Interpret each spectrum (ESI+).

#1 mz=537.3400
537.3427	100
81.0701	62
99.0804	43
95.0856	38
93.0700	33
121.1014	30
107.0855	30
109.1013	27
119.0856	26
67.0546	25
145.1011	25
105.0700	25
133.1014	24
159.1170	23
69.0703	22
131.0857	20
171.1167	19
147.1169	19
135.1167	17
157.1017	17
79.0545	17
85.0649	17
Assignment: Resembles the [M+H]+ spectrum of Ecdysterone (CC(C)(O)CCC(O)C(C)(O)C1CCC2(O)C3=CC(=O)C4CC(O)C(O)CC4(C)C3CCC12C, m/z 481.3160); the precursor differs by +C3H4O. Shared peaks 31, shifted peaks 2. So [M+H]+ of C30H48O8. The link is tentative. Retention 4.4 min.
Peak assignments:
537.3427 precursor
171.1167 C13H15+
159.1170 C12H15+
157.1017 C12H13+
147.1169 C11H15+
145.1011 C11H13+
135.1167 C10H15+
133.1014 C10H13+
131.0857 C10H11+
119.0856 C9H11+
109.1013 C8H13+
107.0855 C8H11+
105.0700 C8H9+
99.0804 C6H11O+
95.0856 C7H11+
93.0700 C7H9+
81.0701 C6H9+
79.0545 C6H7+
69.0703 C5H9+
67.0546 C5H7+

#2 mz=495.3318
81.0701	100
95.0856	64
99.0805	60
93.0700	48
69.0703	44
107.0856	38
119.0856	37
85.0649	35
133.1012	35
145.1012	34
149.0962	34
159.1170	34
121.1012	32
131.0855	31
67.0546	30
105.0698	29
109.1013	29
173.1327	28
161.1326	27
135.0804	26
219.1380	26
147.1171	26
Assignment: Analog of Ecdysterone (CC(C)(O)CCC(O)C(C)(O)C1CCC2(O)C3=CC(=O)C4CC(O)C(O)CC4(C)C3CCC12C); mass difference +14.0157, +CH2. 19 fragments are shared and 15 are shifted. Formula C28H46O7, [M+H]+. The link is tentative. Retention 4.5 min.
Peak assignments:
173.1327 C13H17+
161.1326 C12H17+
159.1170 C12H15+
149.0962 C10H13O+
147.1171 C11H15+
145.1012 C11H13+
135.0804 C9H11O+
133.1012 C10H13+
131.0855 C10H11+
119.0856 C9H11+
109.1013 C8H13+
107.0856 C8H11+
105.0698 C8H9+
99.0805 C6H11O+
95.0856 C7H11+
93.0700 C7H9+
81.0701 C6H9+
69.0703 C5H9+
67.0546 C5H7+

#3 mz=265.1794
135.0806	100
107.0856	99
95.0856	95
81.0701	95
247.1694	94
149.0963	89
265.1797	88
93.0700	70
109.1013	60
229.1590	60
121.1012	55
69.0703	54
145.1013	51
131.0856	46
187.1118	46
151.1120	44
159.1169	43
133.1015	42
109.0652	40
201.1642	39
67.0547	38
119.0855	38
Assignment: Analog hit: FA 18:2;O3 | [M+H-2H2O]+ | delta -28.0313 | -C2H4. (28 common, 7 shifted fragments) Ion formula C16H25O3+. The scaffold is a hypothesis. Retention 4.4 min.
Peak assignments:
265.1797 precursor
247.1694 C16H23O2+ (H2O lost)
229.1590 C16H21O+ (2 H2O lost)
201.1642 C15H21+ (CH2O2 + H2O lost)
159.1169 C12H15+
151.1120 C10H15O+
149.0963 C10H13O+
145.1013 C11H13+
135.0806 C9H11O+
133.1015 C10H13+
131.0856 C10H11+
119.0855 C9H11+
109.1013 C8H13+
109.0652 C7H9O+
107.0856 C8H11+
95.0856 C7H11+
93.0700 C7H9+
81.0701 C6H9+
69.0703 C5H9+
67.0547 C5H7+

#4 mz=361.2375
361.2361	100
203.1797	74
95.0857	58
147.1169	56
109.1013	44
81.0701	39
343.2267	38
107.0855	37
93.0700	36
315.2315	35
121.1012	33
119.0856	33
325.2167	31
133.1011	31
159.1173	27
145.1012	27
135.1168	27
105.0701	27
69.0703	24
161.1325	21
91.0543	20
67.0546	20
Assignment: Ion formula C22H33O4+; adduct and structure open. Confidence 0.99. Retention 4.4 min.
Peak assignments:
361.2361 precursor
343.2267 C22H31O3+ (H2O lost)
325.2167 C22H29O2+ (2 H2O lost)
315.2315 C21H31O2+ (CH2O2 lost)
203.1797 C15H23+
161.1325 C12H17+
159.1173 C12H15+
147.1169 C11H15+
145.1012 C11H13+
135.1168 C10H15+
133.1011 C10H13+
119.0856 C9H11+
109.1013 C8H13+
107.0855 C8H11+
105.0701 C8H9+
95.0857 C7H11+
93.0700 C7H9+
91.0543 C7H7+
81.0701 C6H9+
69.0703 C5H9+
67.0546 C5H7+

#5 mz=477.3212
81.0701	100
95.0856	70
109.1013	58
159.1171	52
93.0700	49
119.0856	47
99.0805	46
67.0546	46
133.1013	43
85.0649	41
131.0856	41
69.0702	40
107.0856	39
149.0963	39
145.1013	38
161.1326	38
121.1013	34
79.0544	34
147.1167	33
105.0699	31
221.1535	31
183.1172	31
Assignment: Ion formula C28H45O6+; adduct and structure open. Class: Prenol lipids. Confidence 1.00. Retention 4.5 min.
Peak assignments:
221.1535 C14H21O2+
183.1172 C14H15+
161.1326 C12H17+
159.1171 C12H15+
149.0963 C10H13O+
147.1167 C11H15+
145.1013 C11H13+
133.1013 C10H13+
131.0856 C10H11+
119.0856 C9H11+
109.1013 C8H13+
107.0856 C8H11+
105.0699 C8H9+
99.0805 C6H11O+
95.0856 C7H11+
93.0700 C7H9+
85.0649 C5H9O+
81.0701 C6H9+
79.0544 C6H7+
69.0702 C5H9+
67.0546 C5H7+

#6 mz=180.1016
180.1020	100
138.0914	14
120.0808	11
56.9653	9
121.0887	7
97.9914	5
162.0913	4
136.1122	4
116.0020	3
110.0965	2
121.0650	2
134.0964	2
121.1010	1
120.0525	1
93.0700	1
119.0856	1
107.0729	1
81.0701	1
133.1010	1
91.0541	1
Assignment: Ion formula C10H14NO2+; adduct and structure open. Confidence 0.99. Retention 4.5 min.
Peak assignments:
180.1020 precursor
162.0913 C10H12NO+ (H2O lost)
138.0914 C8H12NO+ (C2H2O lost)
136.1122 C9H14N+ (CO2 lost)
134.0964 C9H12N+ (CH2O2 lost)
121.0650 C8H9O+ (C2H5NO lost)
120.0808 C8H10N+ (C2H4O2 lost)
119.0856 C9H11+ (CH3NO2 lost)
110.0965 C7H12N+ (C3H2O2 lost)
93.0700 C7H9+ (C3H5NO2 lost)
91.0541 C7H7+ (C3H7NO2 lost)
81.0701 C6H9+ (C4H5NO2 lost)

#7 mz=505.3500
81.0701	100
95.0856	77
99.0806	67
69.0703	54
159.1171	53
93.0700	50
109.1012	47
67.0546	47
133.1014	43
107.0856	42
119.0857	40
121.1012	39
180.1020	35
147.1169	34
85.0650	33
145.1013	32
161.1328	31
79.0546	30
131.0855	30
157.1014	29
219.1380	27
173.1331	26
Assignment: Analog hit: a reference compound | CC(C(O)C=CC(C)(C)O)C1CCC2(C)C3C(=O)C=C4C(CCC(O)C4(C)C)C3(C)CCC12C | [M+H]+ | delta +31.9898 | +O2. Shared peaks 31, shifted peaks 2. Ion C30H49O6+, neutral C30H48O6. The scaffold is a hypothesis. Retention 4.5 min.
Peak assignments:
219.1380 C14H19O2+
173.1331 C13H17+
161.1328 C12H17+
159.1171 C12H15+
157.1014 C12H13+
147.1169 C11H15+
145.1013 C11H13+
133.1014 C10H13+
131.0855 C10H11+
119.0857 C9H11+
109.1012 C8H13+
107.0856 C8H11+
95.0856 C7H11+
93.0700 C7H9+
81.0701 C6H9+
79.0546 C6H7+
69.0703 C5H9+
67.0546 C5H7+

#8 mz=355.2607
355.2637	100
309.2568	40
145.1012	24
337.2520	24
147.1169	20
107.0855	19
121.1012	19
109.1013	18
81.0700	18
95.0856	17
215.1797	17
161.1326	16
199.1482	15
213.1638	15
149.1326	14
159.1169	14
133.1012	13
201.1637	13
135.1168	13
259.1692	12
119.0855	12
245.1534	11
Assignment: Ion formula C24H35O2+; adduct and structure open. Class: Steroids and steroid derivatives. Confidence 1.00. Retention 4.5 min.
Peak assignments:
355.2637 precursor
337.2520 C24H33O+ (H2O lost)
309.2568 C23H33+ (CH2O2 lost)
259.1692 C17H23O2+ (C7H12 lost)
245.1534 C16H21O2+
215.1797 C16H23+
213.1638 C16H21+
201.1637 C15H21+
199.1482 C15H19+
161.1326 C12H17+
159.1169 C12H15+
149.1326 C11H17+
147.1169 C11H15+
145.1012 C11H13+
135.1168 C10H15+
133.1012 C10H13+
119.0855 C9H11+
109.1013 C8H13+
107.0855 C8H11+
95.0856 C7H11+
81.0700 C6H9+

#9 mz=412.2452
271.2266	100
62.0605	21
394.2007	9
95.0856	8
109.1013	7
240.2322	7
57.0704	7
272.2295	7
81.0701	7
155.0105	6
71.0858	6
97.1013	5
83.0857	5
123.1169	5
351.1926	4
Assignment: Level 3: LPE 13:0 | C18H38NO7P | [M+H]+. Retention 4.5 min.
Peak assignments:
351.1926 C16H32O6P+ (C2H7NO lost)
271.2266 C16H31O3+
240.2322 C15H30NO+
155.0105 C3H8O5P+
123.1169 C9H15+
109.1013 C8H13+
97.1013 C7H13+
95.0856 C7H11+
83.0857 C6H11+
81.0701 C6H9+
71.0858 C5H11+
62.0605 C2H8NO+
57.0704 C4H9+

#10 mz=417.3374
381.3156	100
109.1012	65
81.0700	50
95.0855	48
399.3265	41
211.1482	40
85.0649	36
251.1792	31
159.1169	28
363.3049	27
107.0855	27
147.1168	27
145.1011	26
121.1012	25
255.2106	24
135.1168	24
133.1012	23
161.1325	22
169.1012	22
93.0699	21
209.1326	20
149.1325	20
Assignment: Ion formula C27H45O3+; adduct and structure open. Class: Steroids and steroid derivatives. Confidence 1.00. Retention 4.6 min.
Peak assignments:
399.3265 C27H43O2+ (H2O lost)
381.3156 C27H41O+ (2 H2O lost)
363.3049 C27H39+ (3 H2O lost)
255.2106 C19H27+
211.1482 C16H19+
209.1326 C16H17+
169.1012 C13H13+
161.1325 C12H17+
159.1169 C12H15+
149.1325 C11H17+
147.1168 C11H15+
145.1011 C11H13+
135.1168 C10H15+
133.1012 C10H13+
109.1012 C8H13+
107.0855 C8H11+
95.0855 C7H11+
93.0699 C7H9+
85.0649 C5H9O+
81.0700 C6H9+

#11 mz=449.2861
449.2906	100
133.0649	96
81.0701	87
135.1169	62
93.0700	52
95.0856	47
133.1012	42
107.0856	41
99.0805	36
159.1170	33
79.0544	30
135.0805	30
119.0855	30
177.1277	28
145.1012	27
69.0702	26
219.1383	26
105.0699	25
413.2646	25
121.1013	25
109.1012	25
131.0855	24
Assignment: Ion formula C26H41O6+; adduct and structure open. Confidence 1.00. Retention 4.6 min.
Peak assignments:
449.2906 precursor
219.1383 C14H19O2+
177.1277 C12H17O+
159.1170 C12H15+
145.1012 C11H13+
135.1169 C10H15+
135.0805 C9H11O+
133.1012 C10H13+
133.0649 C9H9O+
131.0855 C10H11+
119.0855 C9H11+
109.1012 C8H13+
107.0856 C8H11+
105.0699 C8H9+
99.0805 C6H11O+
95.0856 C7H11+
93.0700 C7H9+
81.0701 C6H9+
79.0544 C6H7+
69.0702 C5H9+

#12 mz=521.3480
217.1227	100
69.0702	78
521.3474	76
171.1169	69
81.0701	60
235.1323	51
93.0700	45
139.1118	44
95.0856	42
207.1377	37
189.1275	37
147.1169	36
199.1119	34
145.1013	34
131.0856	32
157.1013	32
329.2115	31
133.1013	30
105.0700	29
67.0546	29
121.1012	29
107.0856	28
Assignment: Ion formula C30H49O7+; adduct and structure open. Another ion of the same compound would help confirm this. Confidence 0.92. Retention 4.6 min.
Peak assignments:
521.3474 precursor
329.2115 C21H29O3+
235.1323 C14H19O3+
217.1227 C14H17O2+
207.1377 C13H19O2+
199.1119 C14H15O+
189.1275 C13H17O+
171.1169 C13H15+
157.1013 C12H13+
147.1169 C11H15+
145.1013 C11H13+
139.1118 C9H15O+
133.1013 C10H13+
131.0856 C10H11+
107.0856 C8H11+
105.0700 C8H9+
95.0856 C7H11+
93.0700 C7H9+
81.0701 C6H9+
69.0702 C5H9+
67.0546 C5H7+

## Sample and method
Organism or sample type: Homo sapiens
Acquired on: Q Exactive
Material: feces
Clinical group: healthy
Extract: ethanol-water (9:1)
Method: C18 positive ESI, Q Exactive
Data set: Amerindians UrbanizationGradient
Keywords: feces, urine, skin, urban
Repository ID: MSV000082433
